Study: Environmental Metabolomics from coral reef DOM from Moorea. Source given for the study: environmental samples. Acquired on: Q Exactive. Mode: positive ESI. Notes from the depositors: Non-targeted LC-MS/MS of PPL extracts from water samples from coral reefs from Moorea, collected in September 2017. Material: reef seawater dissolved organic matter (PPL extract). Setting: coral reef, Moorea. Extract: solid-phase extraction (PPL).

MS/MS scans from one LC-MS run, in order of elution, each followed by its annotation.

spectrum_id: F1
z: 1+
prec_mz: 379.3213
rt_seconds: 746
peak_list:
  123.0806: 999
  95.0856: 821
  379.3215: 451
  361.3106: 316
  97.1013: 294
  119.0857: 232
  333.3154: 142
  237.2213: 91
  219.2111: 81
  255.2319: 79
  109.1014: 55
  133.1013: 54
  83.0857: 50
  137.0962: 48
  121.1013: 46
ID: Ion formula C24H43O3+; adduct and structure open.
Peak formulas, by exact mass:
- 83.0857 = C6H11+
- 95.0856 = C7H11+
- 97.1013 = C7H13+
- 109.1014 = C8H13+
- 119.0857 = C9H11+
- 121.1013 = C9H13+
- 123.0806 = C8H11O+
- 133.1013 = C10H13+
- 137.0962 = C9H13O+
- 219.2111 = C16H27+ (C8H16O3 lost)
- 237.2213 = C16H29O+ (C8H14O2 lost)
- 255.2319 = C16H31O2+ (C8H12O lost)
- 333.3154 = C23H41O+ (CH2O2 lost)
- 361.3106 = C24H41O2+ (H2O lost)
- 379.3215 = precursor

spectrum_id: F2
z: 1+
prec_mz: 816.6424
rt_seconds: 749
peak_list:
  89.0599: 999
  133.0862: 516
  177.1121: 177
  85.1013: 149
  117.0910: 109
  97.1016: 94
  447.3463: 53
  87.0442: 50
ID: C42H90NO13+; most likely C42H86O13 as [M+NH4]+. No structure assigned. Class: Organooxygen compounds.
Candidates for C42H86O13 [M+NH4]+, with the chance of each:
- 0.30 CCCCCCCCCCCCCCCCCCOCCOCCOCCOCCOCCOCCOCCOCCOCCOCCOCCOCCO
- 0.70 something else
Peak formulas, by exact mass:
- 85.1013 = C6H13+
- 87.0442 = C4H7O2+
- 89.0599 = C4H9O2+
- 97.1016 = C7H13+
- 117.0910 = C6H13O2+
- 133.0862 = C6H13O3+
- 177.1121 = C8H17O4+
- 447.3463 = C28H47O4+

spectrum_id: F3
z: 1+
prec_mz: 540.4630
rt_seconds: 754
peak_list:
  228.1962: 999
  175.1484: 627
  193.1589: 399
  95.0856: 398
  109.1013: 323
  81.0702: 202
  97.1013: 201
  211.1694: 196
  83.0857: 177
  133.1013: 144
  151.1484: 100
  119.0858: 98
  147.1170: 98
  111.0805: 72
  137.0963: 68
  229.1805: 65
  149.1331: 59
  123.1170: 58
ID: Ion formula probably C32H62NO5+.
Peak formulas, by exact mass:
- 81.0702 = C6H9+
- 83.0857 = C6H11+
- 95.0856 = C7H11+
- 97.1013 = C7H13+
- 109.1013 = C8H13+
- 111.0805 = C7H11O+
- 119.0858 = C9H11+
- 123.1170 = C9H15+
- 133.1013 = C10H13+
- 137.0963 = C9H13O+
- 147.1170 = C11H15+
- 149.1331 = C11H17+
- 151.1484 = C11H19+
- 175.1484 = C13H19+
- 193.1589 = C13H21O+
- 211.1694 = C13H23O2+
- 228.1962 = C13H26NO2+
- 229.1805 = C13H25O3+

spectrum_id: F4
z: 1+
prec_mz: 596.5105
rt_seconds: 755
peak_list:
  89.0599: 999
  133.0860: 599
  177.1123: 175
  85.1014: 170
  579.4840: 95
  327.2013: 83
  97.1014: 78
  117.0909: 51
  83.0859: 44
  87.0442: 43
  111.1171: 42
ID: C32H70NO8+; most likely C32H66O8 as [M+NH4]+. No structure assigned. Class: Organooxygen compounds.
Candidates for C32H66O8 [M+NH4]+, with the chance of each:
- 0.51 CCCCCCCCCCCCCCCCCCOCCOCCOCCOCCOCCOCCOCCO
- 0.49 something else
Peak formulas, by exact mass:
- 83.0859 = C6H11+
- 85.1014 = C6H13+
- 87.0442 = C4H7O2+
- 97.1014 = C7H13+
- 111.1171 = C8H15+
- 117.0909 = C6H13O2+
- 327.2013 = C14H31O8+
- 579.4840 = C32H67O8+ (NH3 lost)

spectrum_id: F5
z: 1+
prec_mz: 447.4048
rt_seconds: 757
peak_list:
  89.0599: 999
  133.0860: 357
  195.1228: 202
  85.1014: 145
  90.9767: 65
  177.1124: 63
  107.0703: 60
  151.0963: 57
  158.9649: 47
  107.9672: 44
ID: C26H55O5+; most likely C26H54O5 as [M+H]+. No structure assigned.
Candidates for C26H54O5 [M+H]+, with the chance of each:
- 0.49 2-[2-[2-(2-octadecoxyethoxy)ethoxy]ethoxy]ethanol, CCCCCCCCCCCCCCCCCCOCCOCCOCCOCCO
- 0.51 something else
Peak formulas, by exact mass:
- 85.1014 = C6H13+
- 107.0703 = C4H11O3+
- 151.0963 = C6H15O4+
- 195.1228 = C8H19O5+

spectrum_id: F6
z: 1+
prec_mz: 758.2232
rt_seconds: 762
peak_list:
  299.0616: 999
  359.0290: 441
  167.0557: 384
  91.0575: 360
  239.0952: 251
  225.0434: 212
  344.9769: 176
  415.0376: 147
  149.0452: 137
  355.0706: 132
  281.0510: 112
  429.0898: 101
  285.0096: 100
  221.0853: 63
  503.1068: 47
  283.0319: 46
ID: Unassigned.

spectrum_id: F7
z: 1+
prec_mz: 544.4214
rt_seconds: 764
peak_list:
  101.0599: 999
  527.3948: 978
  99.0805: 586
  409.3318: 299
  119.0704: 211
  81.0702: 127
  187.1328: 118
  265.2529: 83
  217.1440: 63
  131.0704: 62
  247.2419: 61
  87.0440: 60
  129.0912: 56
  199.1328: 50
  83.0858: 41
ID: C30H58NO7+; most likely C30H54O7 as [M+NH4]+. No structure assigned.
Peak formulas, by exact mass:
- 81.0702 = C6H9+
- 83.0858 = C6H11+
- 87.0440 = C4H7O2+
- 99.0805 = C6H11O+
- 101.0599 = C5H9O2+
- 119.0704 = C5H11O3+
- 129.0912 = C7H13O2+
- 131.0704 = C6H11O3+
- 187.1328 = C10H19O3+
- 199.1328 = C11H19O3+
- 217.1440 = C11H21O4+
- 247.2419 = C18H31+
- 265.2529 = C18H33O+
- 409.3318 = C25H45O4+ (C5H13NO3 lost)
- 527.3948 = C30H55O7+ (NH3 lost)

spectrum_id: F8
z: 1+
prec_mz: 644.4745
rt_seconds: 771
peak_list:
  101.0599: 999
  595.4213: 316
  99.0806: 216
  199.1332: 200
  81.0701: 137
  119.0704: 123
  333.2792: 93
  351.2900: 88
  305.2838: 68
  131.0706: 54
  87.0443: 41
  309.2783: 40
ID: C35H66NO9+; most likely C35H62O9 as [M+NH4]+. No structure assigned.
Peak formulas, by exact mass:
- 81.0701 = C6H9+
- 87.0443 = C4H7O2+
- 99.0806 = C6H11O+
- 101.0599 = C5H9O2+
- 119.0704 = C5H11O3+
- 131.0706 = C6H11O3+
- 199.1332 = C11H19O3+
- 305.2838 = C21H37O+
- 309.2783 = C20H37O2+
- 333.2792 = C22H37O2+
- 351.2900 = C22H39O3+
- 595.4213 = C34H59O8+ (CH7NO lost)

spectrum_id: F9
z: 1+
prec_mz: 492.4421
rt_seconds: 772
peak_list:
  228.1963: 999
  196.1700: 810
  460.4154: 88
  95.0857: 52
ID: Ion formula C31H58NO3+; adduct and structure open.
Peak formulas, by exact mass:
- 95.0857 = C7H11+
- 196.1700 = C12H22NO+
- 228.1963 = C13H26NO2+
- 460.4154 = C30H54NO2+ (CH4O lost)

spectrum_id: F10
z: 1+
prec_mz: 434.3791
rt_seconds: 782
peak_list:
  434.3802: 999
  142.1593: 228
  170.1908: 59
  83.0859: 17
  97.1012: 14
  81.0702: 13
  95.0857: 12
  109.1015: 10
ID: Precursor ion composition C31H48N+; no structure assigned.
Peak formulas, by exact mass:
- 81.0702 = C6H9+
- 83.0859 = C6H11+
- 95.0857 = C7H11+
- 97.1012 = C7H13+
- 109.1015 = C8H13+
- 142.1593 = C9H20N+
- 170.1908 = C11H24N+
- 434.3802 = precursor

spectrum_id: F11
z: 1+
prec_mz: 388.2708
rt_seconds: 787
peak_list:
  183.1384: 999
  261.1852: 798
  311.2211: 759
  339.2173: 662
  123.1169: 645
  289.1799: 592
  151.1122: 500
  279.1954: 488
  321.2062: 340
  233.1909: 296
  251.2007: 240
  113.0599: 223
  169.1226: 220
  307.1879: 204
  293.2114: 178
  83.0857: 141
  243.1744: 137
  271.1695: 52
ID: C20H38NO6+; most likely C20H34O6 as [M+NH4]+. No structure assigned.
Peak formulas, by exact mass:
- 83.0857 = C6H11+
- 113.0599 = C6H9O2+
- 123.1169 = C9H15+
- 151.1122 = C10H15O+
- 169.1226 = C10H17O2+
- 183.1384 = C11H19O2+
- 243.1744 = C17H23O+ (C3H15NO5 lost)
- 251.2007 = C16H27O2+ (C4H11NO4 lost)
- 261.1852 = C17H25O2+ (C3H13NO4 lost)
- 271.1695 = C18H23O2+ (C2H15NO4 lost)
- 279.1954 = C17H27O3+ (C3H11NO3 lost)
- 289.1799 = C18H25O3+ (C2H13NO3 lost)
- 293.2114 = C18H29O3+ (C2H9NO3 lost)
- 311.2211 = C18H31O4+ (C2H7NO2 lost)
- 321.2062 = C19H29O4+ (CH9NO2 lost)
- 339.2173 = C19H31O5+ (CH7NO lost)

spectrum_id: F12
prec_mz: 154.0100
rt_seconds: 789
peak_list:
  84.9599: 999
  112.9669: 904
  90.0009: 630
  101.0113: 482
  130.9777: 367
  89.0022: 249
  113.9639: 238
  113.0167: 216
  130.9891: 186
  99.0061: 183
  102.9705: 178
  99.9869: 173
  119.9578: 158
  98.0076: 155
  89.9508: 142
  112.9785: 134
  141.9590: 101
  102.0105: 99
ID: Unknown.

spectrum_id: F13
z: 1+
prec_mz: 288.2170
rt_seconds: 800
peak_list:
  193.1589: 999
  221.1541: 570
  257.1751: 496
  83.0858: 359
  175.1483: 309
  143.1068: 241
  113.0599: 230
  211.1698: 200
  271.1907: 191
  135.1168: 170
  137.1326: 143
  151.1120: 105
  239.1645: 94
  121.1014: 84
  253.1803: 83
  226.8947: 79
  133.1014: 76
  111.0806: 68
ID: Ion formula C15H30NO4+; adduct and structure open.
Peak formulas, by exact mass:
- 83.0858 = C6H11+
- 111.0806 = C7H11O+ (C8H19NO3 lost)
- 113.0599 = C6H9O2+ (C9H21NO2 lost)
- 121.1014 = C9H13+ (C6H17NO4 lost)
- 133.1014 = C10H13+ (C5H17NO4 lost)
- 135.1168 = C10H15+ (C5H15NO4 lost)
- 137.1326 = C10H17+ (C5H13NO4 lost)
- 143.1068 = C8H15O2+ (C7H15NO2 lost)
- 151.1120 = C10H15O+ (C5H15NO3 lost)
- 175.1483 = C13H19+ (C2H11NO4 lost)
- 193.1589 = C13H21O+ (C2H9NO3 lost)
- 211.1698 = C13H23O2+ (C2H7NO2 lost)
- 221.1541 = C14H21O2+ (CH9NO2 lost)
- 239.1645 = C14H23O3+ (CH7NO lost)
- 253.1803 = C15H25O3+ (H2O + NH3 lost)
- 257.1751 = C14H25O4+ (CH5N lost)
- 271.1907 = C15H27O4+ (NH3 lost)
